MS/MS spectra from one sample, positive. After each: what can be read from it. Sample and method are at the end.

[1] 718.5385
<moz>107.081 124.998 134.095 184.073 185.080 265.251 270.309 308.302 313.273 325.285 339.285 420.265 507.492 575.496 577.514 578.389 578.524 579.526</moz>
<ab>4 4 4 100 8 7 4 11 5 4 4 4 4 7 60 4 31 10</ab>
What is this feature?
Composition C39H77NO8P+; not identified further. Likely class: Glycerophospholipids. Estimated probability 1.00. tR 7.2 min.
Annotated peaks: 578.524 = C33H73NO4P+; 507.492 = C37H63+; 313.273 = C19H37O3+; 265.251 = C18H33O+; 185.080 = C9H13O4+; 184.073 = C5H15NO4P+

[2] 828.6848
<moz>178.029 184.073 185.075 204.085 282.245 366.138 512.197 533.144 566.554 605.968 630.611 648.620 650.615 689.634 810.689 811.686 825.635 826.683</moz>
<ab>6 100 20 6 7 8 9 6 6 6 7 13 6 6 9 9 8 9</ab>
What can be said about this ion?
ether phosphatidylcholine; PC O-40:2; C48H94NO7P; [M+H]+. tR 7.4 min.
Annotated peaks: 184.073 = C5H15NO4P+

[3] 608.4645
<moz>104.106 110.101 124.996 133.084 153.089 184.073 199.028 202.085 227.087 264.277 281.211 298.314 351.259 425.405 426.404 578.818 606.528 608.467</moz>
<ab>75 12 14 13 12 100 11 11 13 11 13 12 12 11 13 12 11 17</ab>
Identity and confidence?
lysophosphatidylcholine; LPC 24:0; C32H66NO7P; [M+H]+. tR 8.2 min.
Annotated peaks: 608.467 = precursor; 281.211 = C17H29O3+; 202.085 = C12H12NO2+; 184.073 = C5H15NO4P+; 104.106 = C5H14NO+

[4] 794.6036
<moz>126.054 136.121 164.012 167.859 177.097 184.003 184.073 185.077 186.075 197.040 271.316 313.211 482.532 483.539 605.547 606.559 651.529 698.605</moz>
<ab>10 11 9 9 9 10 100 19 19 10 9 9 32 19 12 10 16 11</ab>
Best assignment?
[M+H]+ of PC O-38:5, C46H84NO7P (rule-based lipid annotation). Only the total of carbons and double bonds is known. tR 8.8 min.
Annotated peaks: 605.547 = C39H73O4+; 482.532 = C32H68NO+; 184.073 = C5H15NO4P+; 164.012 = C4H7NO4P+; 126.054 = C6H8NO2+

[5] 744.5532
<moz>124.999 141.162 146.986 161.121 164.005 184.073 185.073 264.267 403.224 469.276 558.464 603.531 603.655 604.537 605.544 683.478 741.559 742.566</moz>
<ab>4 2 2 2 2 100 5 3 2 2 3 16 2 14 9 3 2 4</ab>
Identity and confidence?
Composition C41H79NO8P+; not identified further. Likely class: Glycerophospholipids. Estimated probability 1.00. tR 8.8 min.
Annotated peaks: 603.531 = C39H71O4+; 184.073 = C5H15NO4P+

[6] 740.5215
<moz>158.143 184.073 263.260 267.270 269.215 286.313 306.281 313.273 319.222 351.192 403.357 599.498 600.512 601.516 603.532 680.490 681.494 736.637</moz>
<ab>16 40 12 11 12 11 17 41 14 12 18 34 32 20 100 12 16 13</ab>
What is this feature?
Composition C41H75NO8P+; not identified further. Likely class: Glycerophospholipids. Estimated probability 0.97. tR 9.4 min.
Annotated peaks: 603.532 = C39H71O4+; 601.516 = C39H69O4+; 600.512 = C35H71NO4P+; 403.357 = C27H47O2+; 351.192 = C16H32O6P+; 313.273 = C19H37O3+; 306.281 = C20H36NO+; 269.215 = C19H27N+•; 184.073 = C5H15NO4P+

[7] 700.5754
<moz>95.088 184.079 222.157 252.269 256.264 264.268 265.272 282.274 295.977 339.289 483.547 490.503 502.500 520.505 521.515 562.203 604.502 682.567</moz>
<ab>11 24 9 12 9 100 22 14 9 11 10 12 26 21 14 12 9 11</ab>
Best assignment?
Head-group and chain ions give hexosylceramide: HexCer 18:1;O2/16:0, C40H77NO8, [M+H]+. tR 10.0 min.
Annotated peaks: 520.505 = C34H66NO2+; 502.500 = C34H64NO+; 339.289 = C21H39O3+; 264.268 = C18H34N+; 256.264 = C16H34NO+; 252.269 = C17H34N+

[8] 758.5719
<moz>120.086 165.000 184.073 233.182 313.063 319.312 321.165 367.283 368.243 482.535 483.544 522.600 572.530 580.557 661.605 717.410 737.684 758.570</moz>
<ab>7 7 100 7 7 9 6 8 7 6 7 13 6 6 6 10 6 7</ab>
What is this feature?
phosphatidylcholine; PC 34:2; C42H80NO8P; [M+H]+. tR 10.2 min.
Annotated peaks: 758.570 = precursor; 368.243 = C20H34NO5+; 367.283 = C22H39O4+; 184.073 = C5H15NO4P+

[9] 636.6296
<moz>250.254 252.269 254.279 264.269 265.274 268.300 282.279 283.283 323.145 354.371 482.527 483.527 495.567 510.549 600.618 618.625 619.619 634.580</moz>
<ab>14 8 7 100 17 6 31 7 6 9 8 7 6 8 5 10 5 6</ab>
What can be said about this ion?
Level 3: Cer 18:1;O2/23:0 | C41H81NO3 | [M+H]+. tR 12.1 min.
Annotated peaks: 482.527 = C32H68NO+; 354.371 = C23H48NO+; 282.279 = C18H36NO+; 268.300 = C18H38N+; 264.269 = C18H34N+; 252.269 = C17H34N+; 250.254 = C17H32N+

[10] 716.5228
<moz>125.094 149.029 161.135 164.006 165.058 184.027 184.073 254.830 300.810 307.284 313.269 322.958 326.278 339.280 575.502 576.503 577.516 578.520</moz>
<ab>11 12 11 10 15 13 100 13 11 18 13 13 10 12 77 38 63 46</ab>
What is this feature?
Composition C39H75NO8P+; not identified further. Likely class: Glycerophospholipids. Estimated probability 0.98. tR 13.1 min.
Annotated peaks: 577.516 = C37H69O4+; 575.502 = C37H67O4+; 184.073 = C5H15NO4P+; 184.027 = C8H9O3P+•; 165.058 = C12H7N+•

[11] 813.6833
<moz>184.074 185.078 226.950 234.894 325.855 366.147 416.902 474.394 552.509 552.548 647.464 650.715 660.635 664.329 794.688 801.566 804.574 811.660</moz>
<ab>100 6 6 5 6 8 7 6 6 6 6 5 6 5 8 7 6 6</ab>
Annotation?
SM 42:2;O2, C47H93N2O6P, [M+H]+; sphingomyelin by its class-specific fragments. Sum composition; the individual chains are not resolved. tR 13.3 min.
Annotated peaks: 650.715 = C44H92NO+; 184.074 = C12H10NO+

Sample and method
Source given for the study: Pseudomonas aeruginosa group
Acquired on: maXis
Setting: pH 7
Health: cystic fibrosis
Material: sputum culture in artificial CF medium
Title: WinCF pH Experiments
Keywords: cystic fibrosis
Repository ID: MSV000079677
